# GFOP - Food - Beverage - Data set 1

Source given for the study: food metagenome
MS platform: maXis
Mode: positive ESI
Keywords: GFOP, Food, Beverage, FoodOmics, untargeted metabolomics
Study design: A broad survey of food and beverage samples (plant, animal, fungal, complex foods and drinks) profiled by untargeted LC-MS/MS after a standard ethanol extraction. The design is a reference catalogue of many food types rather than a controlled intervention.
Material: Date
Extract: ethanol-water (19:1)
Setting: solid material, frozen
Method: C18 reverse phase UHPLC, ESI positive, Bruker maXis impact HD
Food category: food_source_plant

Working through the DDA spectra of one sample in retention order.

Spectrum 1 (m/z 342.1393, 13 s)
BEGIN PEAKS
126.0549 (0.052) C6H8NO2+;
127.0386 (0.054) C6H7O3+;
138.0541 (0.058) C7H8NO2+;
144.0652 (0.108) C6H10NO3+;
156.0653 (0.079) C7H10NO3+;
162.0758 (0.182) C6H12NO4+;
168.0653 (0.062) C8H10NO3+;
174.0762 (0.237) C7H12NO4+;
186.0755 (0.070) C8H12NO4+;
204.0856 (0.055) C8H14NO5+;
228.0863 (0.070) C10H14NO5+;
240.0865 (0.185) C11H14NO5+;
270.0978 (0.079) C12H16NO6+;
288.1076 (0.398) C12H18NO7+;
289.1103 (0.057);
306.1180 (1.000) C12H20NO8+;
307.1218 (0.115);
324.1286 (0.230) C12H22NO9+
END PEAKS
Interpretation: C12H24NO10+; most likely C12H23NO10 as [M+H]+. No structure assigned.

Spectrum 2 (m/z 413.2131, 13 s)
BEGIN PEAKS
198.1120 (0.191) C10H16NO3+;
216.1231 (1.000) C10H18NO4+;
217.1265 (0.103);
232.1171 (0.050) C10H18NO5+;
234.1339 (0.294) C10H20NO5+;
235.1337 (0.042) C14H19O3+;
377.1920 (0.075) C16H29N2O8+;
395.2015 (0.042) C16H31N2O9+;
413.2121 (0.209) precursor
END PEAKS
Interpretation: C16H33N2O10+; most likely C16H32N2O10 as [M+H]+. No structure assigned.
Chance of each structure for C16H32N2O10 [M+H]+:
  O=C(CNCCCCNCC(=O)C(O)C(O)C(O)CO)C(O)C(O)C(O)CO (in silico): 0.06
  OC1COC(O)(CNCCCCNCC2(O)OCC(O)C(O)C2O)C(O)C1O (in silico): 0.05
  something else: 0.89

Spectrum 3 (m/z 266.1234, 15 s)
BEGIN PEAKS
86.0602 (0.234) C4H8NO+;
87.0445 (0.180) C4H7O2+;
97.0287 (0.185) C5H5O2+;
98.0604 (0.503) C5H8NO+;
109.0283 (0.088) C6H5O2+;
116.0707 (0.173) C5H10NO2+;
126.0550 (0.081) C6H8NO2+;
128.0706 (0.364) C6H10NO2+;
140.0720 (0.066);
144.0651 (0.097) C6H10NO3+;
164.0706 (0.109) C9H10NO2+;
182.0811 (0.213) C9H12NO3+;
194.0811 (0.269) C10H12NO3+;
212.0925 (0.171) C10H14NO4+;
229.1168 (0.071);
230.1022 (0.512) C10H16NO5+;
248.1129 (1.000) C10H18NO6+;
249.1155 (0.103)
END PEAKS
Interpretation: The ion is C10H20NO7+.

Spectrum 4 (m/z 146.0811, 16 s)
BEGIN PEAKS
80.0509 (0.079);
82.0655 (1.000) C5H8N+;
83.0691 (0.058);
84.0451 (0.032);
100.0763 (0.648) C5H10NO+;
101.0803 (0.035);
128.0695 (0.131) C6H10NO2+;
146.0807 (0.143) precursor
END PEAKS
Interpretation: The ion is C6H12NO3+.

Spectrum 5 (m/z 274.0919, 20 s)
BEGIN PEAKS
84.0449 (0.355) C4H6NO+;
97.0287 (0.578) C5H5O2+;
109.0282 (0.161) C6H5O2+;
114.0549 (0.313) C5H8NO2+;
126.0564 (0.093);
128.0714 (0.099) C6H10NO2+;
130.0499 (1.000) C5H8NO3+;
136.0762 (0.091) C8H10NO+;
142.0491 (0.279) C6H8NO3+;
146.0613 (0.080);
146.0814 (0.299) C6H12NO3+;
154.0499 (0.435) C7H8NO3+;
164.0709 (0.403) C9H10NO2+;
192.0658 (0.586) C10H10NO3+;
193.0681 (0.081);
210.0777 (0.110);
230.1385 (0.181);
238.0713 (0.295) C11H12NO5+
END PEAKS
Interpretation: C11H16NO7+; most likely C11H15NO7 as [M+H]+. No structure assigned. Likely class: Carboxylic acids and derivatives.
Chance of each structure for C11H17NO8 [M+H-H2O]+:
  O=C(O)C1CCC(=O)N1CC1(O)OCC(O)C(O)C1O: 0.08
  N-Fructosyl pyroglutamate, O=C(O)C1CCC(=O)N1CC1(O)OC(CO)C(O)C1O: 0.07
  something else: 0.85

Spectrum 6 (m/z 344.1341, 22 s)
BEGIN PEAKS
119.0494 (0.186) C8H7O+;
123.0435 (0.499) C7H7O2+;
127.0387 (0.243) C6H7O3+;
136.0751 (0.499) C8H10NO+;
144.0652 (0.226) C6H10NO3+;
147.0442 (0.260) C9H7O2+;
148.0753 (0.722) C9H10NO+;
161.0687 (0.155);
162.0766 (0.158) C6H12NO4+;
165.0543 (0.670) C9H9O3+;
182.0809 (0.225) C9H12NO3+;
194.0816 (0.146) C10H12NO3+;
262.1057 (0.143) C14H16NO4+;
280.1175 (1.000) C14H18NO5+;
288.1075 (0.182) C12H18NO7+;
306.1179 (0.383) C12H20NO8+;
308.1122 (0.576) C15H18NO6+;
326.1226 (0.386) C15H20NO7+
END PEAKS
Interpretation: The ion is C15H22NO8+.

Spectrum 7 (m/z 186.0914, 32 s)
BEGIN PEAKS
115.0557 (0.192);
117.0564 (0.127) C8H7N+•;
141.0677 (0.176);
142.0660 (0.146) C10H8N+;
143.0717 (0.176);
144.0572 (0.191) C10H8O+•;
146.0610 (0.398) C9H8NO+;
154.0653 (0.468) C11H8N+;
156.0809 (0.148) C11H10N+;
157.0887 (0.162) C11H11N+•;
159.0700 (0.156);
167.0741 (0.140) C12H9N+•;
168.0803 (0.215) C12H10N+;
169.0787 (0.148);
170.0594 (0.875) C11H8NO+;
171.0674 (1.000) C11H9NO+•;
184.0748 (0.534);
186.0900 (0.573) precursor
END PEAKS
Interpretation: Level 4: C12H12NO+.

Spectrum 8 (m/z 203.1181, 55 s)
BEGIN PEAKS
118.0646 (0.236) C8H8N+;
131.0845 (0.193) C10H11+;
143.0731 (0.271) C10H9N+•;
144.0582 (0.183);
144.0780 (0.182);
146.0602 (0.477) C9H8NO+;
147.0680 (0.160) C9H9NO+•;
154.0645 (0.235) C11H8N+;
157.0873 (0.196);
158.0733 (0.243) C11H10O+•;
158.0944 (0.252);
159.0799 (0.366) C11H11O+;
169.0791 (0.238);
170.0594 (0.698);
171.0671 (1.000) C11H9NO+•;
172.0711 (0.160);
174.0800 (0.449) C10H10N2O+•;
186.0912 (0.908) C12H12NO+
END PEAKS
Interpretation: The ion is C12H15N2O+.

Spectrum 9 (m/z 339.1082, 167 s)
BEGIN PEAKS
117.0334 (0.052) C8H5O+;
145.0280 (0.505) C9H5O2+;
146.0294 (0.034);
149.0596 (0.061) C9H9O2+;
177.0546 (1.000) C10H9O3+;
178.0577 (0.109)
END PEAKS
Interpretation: The ion is C16H19O8+.

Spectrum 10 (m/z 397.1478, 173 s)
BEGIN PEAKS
131.0519 (0.079);
234.0870 (0.314) C11H15NaO4+•;
235.0942 (0.205) C11H16NaO4+;
237.0279 (0.051);
366.1352 (0.056);
367.1383 (0.043) C16H24NaO8+;
397.1463 (1.000) precursor
END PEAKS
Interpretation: C17H26NaO9+; most likely C17H26O9 as [M+Na]+. No structure assigned.

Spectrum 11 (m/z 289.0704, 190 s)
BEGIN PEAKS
107.0493 (0.081) C7H7O+;
149.0224 (0.474) C8H5O3+;
150.0276 (0.036);
153.0183 (0.202) C7H5O4+;
169.0633 (0.041);
173.0600 (0.037);
197.0590 (0.054) C13H9O2+;
215.0693 (1.000) C13H11O3+;
216.0710 (0.098);
225.0500 (0.046);
243.0634 (0.273);
253.0463 (0.047);
271.0598 (0.300) C15H11O5+
END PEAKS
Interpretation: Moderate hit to Dihydrokaempferol, c1(O)cc(O)cc2c1C(=O)C(O)C(c1ccc(O)cc1)O2; C15H12O6 as [M+H]+. The formula is firmer than the structure. Could also be Maesopsin (O=C1c2c(O)cc(O)cc2OC1(O)Cc1ccc(O)cc1).

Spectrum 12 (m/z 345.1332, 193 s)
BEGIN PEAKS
122.0349 (0.121);
137.0601 (1.000) C8H9O2+;
138.0641 (0.078);
149.0582 (0.061);
179.0846 (0.094) C14H11+;
201.0075 (0.054);
207.0830 (0.068);
211.0772 (0.055);
221.0555 (0.069);
225.0924 (0.119) C15H13O2+;
237.0916 (0.069) C16H13O2+;
239.0708 (0.079) C15H11O3+;
253.0875 (0.134) C16H13O3+;
265.0882 (0.062);
267.1021 (0.166) C17H15O3+;
285.1171 (0.065)
END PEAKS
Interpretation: The ion is C19H21O6+.

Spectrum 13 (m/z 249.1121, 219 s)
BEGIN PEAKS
115.0560 (0.311);
129.0700 (1.000) C10H9+;
131.0850 (0.623) C10H11+;
141.0701 (0.704) C11H9+;
142.0763 (0.408);
144.0575 (0.671) C10H8O+•;
145.0645 (0.382) C10H9O+;
157.0653 (0.640) C11H9O+;
159.0797 (0.813) C11H11O+;
161.0616 (0.327);
170.0718 (0.549) C12H10O+•;
171.0798 (0.323) C12H11O+;
173.0595 (0.367) C11H9O2+;
187.0744 (0.452) C12H11O2+;
189.0559 (0.353) C11H9O3+;
203.0685 (0.427);
204.0777 (0.407) C12H12O3+•;
249.1122 (0.478) precursor
END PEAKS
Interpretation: The ion is C14H17O4+.

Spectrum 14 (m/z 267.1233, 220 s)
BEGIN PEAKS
128.0613 (0.249) C10H8+•;
129.0694 (0.477) C10H9+;
131.0845 (0.395) C10H11+;
141.0678 (0.301);
142.0753 (0.211);
144.0567 (0.369) C10H8O+•;
157.0645 (0.293) C11H9O+;
159.0803 (1.000) C11H11O+;
170.0726 (0.323) C12H10O+•;
171.0789 (0.243);
173.0620 (0.192);
187.0764 (0.590) C12H11O2+;
189.0547 (0.180) C11H9O3+;
189.0895 (0.206);
203.0701 (0.360) C12H11O3+;
204.0774 (0.605) C12H12O3+•;
231.0996 (0.226);
249.1132 (0.852) C14H17O4+
END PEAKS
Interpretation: C14H19O5+; most likely C14H18O5 as [M+H]+. No structure assigned.

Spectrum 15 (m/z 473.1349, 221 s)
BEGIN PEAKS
92.0506 (0.148) C6H6N+;
108.0456 (0.242);
134.0589 (0.124) C6H6N4+•;
135.0648 (0.064) C5H11O4+;
145.0486 (0.066) C6H9O4+;
156.0118 (0.211) C6H6NO2S+;
156.0771 (1.000) C6H10N3O2+;
157.0805 (0.101);
218.0224 (0.168);
252.0897 (0.081) C9H18NO5S+;
254.1014 (0.490);
255.1056 (0.082);
311.0806 (0.458) C12H15N4O4S+;
312.0858 (0.075);
318.0640 (0.241) C12H16NO7S+;
353.0921 (0.554);
354.0926 (0.142);
473.1331 (0.807) precursor
END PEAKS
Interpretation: C18H25N4O9S+; most likely C18H24N4O9S as [M+H]+. No structure assigned.
Chance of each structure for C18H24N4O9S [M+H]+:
  COc1cc(NS(=O)(=O)c2ccc(NC3OC(CO)C(O)C(O)C3O)cc2)nc(OC)n1 (in silico): 0.18
  something else: 0.82

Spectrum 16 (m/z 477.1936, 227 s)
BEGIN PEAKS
203.0522 (0.044) C6H12NaO6+;
275.0758 (0.055) C11H15O8+;
317.0803 (0.092);
335.0957 (0.487);
336.1011 (0.086);
345.1505 (0.050) C14H26NaO8+;
477.1939 (1.000) precursor
END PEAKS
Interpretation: C19H34NaO12+; most likely C19H34O12 as [M+Na]+. No structure assigned. Likely class: Fatty Acyls.

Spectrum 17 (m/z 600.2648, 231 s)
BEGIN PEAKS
167.0714 (0.076) C9H11O3+;
181.0496 (0.103);
187.0764 (0.052) C12H11O2+;
233.0809 (0.055);
249.1119 (1.000) C14H17O4+;
250.1154 (0.102);
287.0524 (0.095);
288.0570 (0.061);
289.0625 (0.071);
417.1517 (0.039);
477.1410 (0.031)
END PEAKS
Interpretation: C28H38O13, [M+NH4]+: Lyoniresinol 9'-glucoside or an isomer (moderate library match). C1(OCC2C(CO)Cc3cc(OC)c(O)c(OC)c3C2c2cc(OC)c(O)c(OC)c2)OC(CO)C(O)C(O)C1O Could also be COc1cc(C2c3cc(OC)c(OC4OC(CO)C(O)C(O)C4O)c(OC)c3CC(CO)C2CO)cc(OC)c1O.

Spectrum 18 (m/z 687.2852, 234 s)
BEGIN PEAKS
133.0649 (0.132) C9H9O+;
134.0689 (0.044);
137.0593 (1.000) C8H9O2+;
138.0628 (0.065);
145.0506 (0.060) C6H9O4+;
151.0750 (0.108) C9H11O2+;
163.0747 (0.364) C10H11O2+;
164.0783 (0.051);
175.0745 (0.064);
189.0918 (0.058) C12H13O2+;
203.1059 (0.135) C13H15O2+;
219.1018 (0.861);
220.1055 (0.095);
295.1323 (0.355) C19H19O3+;
296.1358 (0.086);
327.1598 (0.646) C20H23O4+;
328.1616 (0.109);
345.1653 (0.095) C27H21+
END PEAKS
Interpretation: [M+H]+ of C32H46O16. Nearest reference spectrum Secoisolariciresinol diglucoside, COc1cc(CC(COC2OC(CO)C(O)C(O)C2O)C(COC2OC(CO)C(O)C(O)C2O)Cc2ccc(O)c(OC)c2)ccc1O; the fit is partial, so an isomer is as likely.

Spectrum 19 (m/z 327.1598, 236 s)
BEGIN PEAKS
98.9755 (0.059);
103.0557 (0.101);
131.0481 (0.195) C9H7O+;
132.0566 (0.053);
133.0645 (0.198) C9H9O+;
134.0676 (0.079);
135.0796 (0.102) C9H11O+;
137.0592 (1.000) C8H9O2+;
138.0624 (0.110);
145.0641 (0.133) C10H9O+;
147.0438 (0.065) C9H7O2+;
151.0735 (0.112);
163.0751 (0.360) C10H11O2+;
235.1131 (0.059) C17H15O+;
295.1245 (0.061);
317.0697 (0.051)
END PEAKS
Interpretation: The ion is C20H23O4+. May be an in-source fragment of 18.

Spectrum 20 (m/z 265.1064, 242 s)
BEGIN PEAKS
115.0534 (0.172) C9H7+;
117.0702 (0.279) C9H9+;
145.0650 (1.000) C10H9O+;
146.0688 (0.142);
147.0809 (0.075) C10H11O+;
155.0598 (0.218);
156.0556 (0.217);
157.0654 (0.077) C11H9O+;
161.0575 (0.065);
173.0600 (0.582) C11H9O2+;
174.0639 (0.074);
190.0629 (0.793) C11H10O3+•;
191.0650 (0.143);
202.0611 (0.087);
203.0703 (0.099) C12H11O3+;
205.0872 (0.159) C12H13O3+;
217.0856 (0.398) C13H13O3+;
218.0926 (0.065)
END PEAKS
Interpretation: The ion is C14H17O5+.
Chance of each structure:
  COC(=O)C=CC=Cc1cc(OC)c(O)c(OC)c1 as [M+H]+: 0.06
  COc1cc(C2OCC3C(O)OCC23)cc(OC)c1O as [M+H-H2O]+: 0.05
  something else: 0.89

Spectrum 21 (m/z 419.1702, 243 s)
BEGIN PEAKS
145.0647 (0.375) C10H9O+;
159.0805 (0.061) C11H11O+;
167.0706 (0.481) C9H11O3+;
173.0592 (1.000) C11H9O2+;
174.0629 (0.079);
187.0761 (0.097) C12H11O2+;
190.0615 (0.363) C11H10O3+•;
191.0664 (0.097);
203.0680 (0.125);
205.0859 (0.856) C12H13O3+;
206.0891 (0.102);
217.0853 (0.666) C13H13O3+;
218.0909 (0.102);
223.0969 (0.064);
235.0954 (0.090) C13H15O4+;
247.0980 (0.125);
315.0852 (0.170) C17H15O6+;
330.1092 (0.182) C18H18O6+•
END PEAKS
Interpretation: [M+H]+ of C22H26O8. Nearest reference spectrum syringaresinol, O(C)c1cc(C2OCC3C(c4cc(OC)c(O)c(OC)c4)OCC23)cc(OC)c1O; the fit is partial, so an isomer is as likely.

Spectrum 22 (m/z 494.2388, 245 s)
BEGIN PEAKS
121.0633 (0.181);
125.0610 (0.061);
149.0594 (0.833) C9H9O2+;
150.0655 (0.081);
153.0550 (0.075) C8H9O3+;
153.0915 (0.191) C9H13O2+;
154.0933 (0.073);
177.0534 (0.446) C10H9O3+;
178.0596 (0.099);
181.0854 (0.534) C10H13O3+;
182.0924 (0.065);
191.0703 (0.088) C11H11O3+;
192.0749 (0.126);
193.0858 (0.057) C11H13O3+;
209.0800 (1.000) C11H13O4+;
210.0835 (0.183);
211.1014 (0.069);
224.1040 (0.089)
END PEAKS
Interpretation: C25H36NO9+; most likely C25H32O9 as [M+NH4]+. No structure assigned.
Chance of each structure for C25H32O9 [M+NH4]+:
  COc1cc(C(OC(C)=O)C(C)Oc2c(OC)cc(C=CCO)cc2OC)cc(OC)c1OC: 0.12
  something else: 0.88

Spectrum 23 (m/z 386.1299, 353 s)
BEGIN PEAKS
106.0670 (0.037);
108.0446 (0.071) C6H6NO+;
125.0612 (0.053);
156.0111 (0.037);
215.0939 (0.115);
229.1080 (1.000) C12H13N4O+;
230.1160 (0.419);
231.1237 (0.370) C12H15N4O+;
232.1255 (0.053);
245.1020 (0.051) C12H13N4O2+;
305.1299 (0.045);
320.1536 (0.075);
386.1289 (0.670) precursor
END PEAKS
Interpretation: C18H20N5O3S+; most likely C18H19N5O3S as [M+H]+. No structure assigned. Likely class: Benzene and substituted derivatives.
Chance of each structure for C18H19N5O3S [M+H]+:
  Nc1ccc(S(=O)(=O)Nc2nc3ccccc3nc2N2CCOCC2)cc1: 0.11
  something else: 0.89

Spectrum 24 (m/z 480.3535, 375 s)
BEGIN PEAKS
144.0658 (0.072) C6H10NO3+;
186.0766 (0.111) C8H12NO4+;
188.0936 (0.108);
204.0862 (0.218) C8H14NO5+;
206.1024 (1.000) C8H16NO5+;
207.1065 (0.097);
282.2789 (0.102) C18H36NO+;
300.2921 (0.120);
306.2802 (0.106);
324.2896 (0.236);
342.3023 (0.249) C20H40NO3+;
384.3146 (0.072);
426.3237 (0.176) C24H44NO5+;
444.3329 (0.465) C24H46NO6+;
445.3359 (0.127);
462.3441 (0.988) C24H48NO7+;
463.3487 (0.196);
480.3547 (0.294) precursor
END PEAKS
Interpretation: C24H50NO8+; most likely C24H49NO8 as [M+H]+. No structure assigned.

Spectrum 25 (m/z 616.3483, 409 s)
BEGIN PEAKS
140.0715 (0.111) C7H10NO2+;
152.0721 (0.152);
188.0916 (0.501) C8H14NO4+;
206.1018 (0.132) C8H16NO5+;
220.0387 (0.100);
294.0733 (0.097) C10H17NO7P+;
313.2732 (1.000) C19H37O3+;
314.2792 (0.212);
393.9726 (0.090);
475.9932 (0.102);
477.9882 (0.210);
514.2933 (0.150) C26H45NO7P+;
532.3048 (0.403) C26H47NO8P+;
533.3115 (0.112);
540.0057 (0.271);
558.0192 (0.140);
580.3162 (0.082);
613.3837 (0.087)
END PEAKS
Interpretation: C27H55NO12P+; most likely C27H54NO12P as [M+H]+. No structure assigned. Likely class: Glycerophospholipids.
Chance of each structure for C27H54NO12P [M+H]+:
  CCCCCCCCCCCCCCCC(=O)OCC(O)COP(=O)(O)OCCNCC1(O)OCC(O)C(O)C1O: 0.41
  CCCCCCCCCCCCCCCC(=O)OC(CO)COP(=O)(O)OCCNCC1(O)OCC(O)C(O)C1O: 0.13
  something else: 0.46

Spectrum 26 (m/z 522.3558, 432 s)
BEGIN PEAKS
104.1086 (0.145);
184.0456 (0.083);
184.0728 (1.000) C5H15NO4P+;
339.2848 (0.055);
473.2052 (0.038);
522.3542 (0.193) precursor
END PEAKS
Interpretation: The ion is C26H53NO7P+.
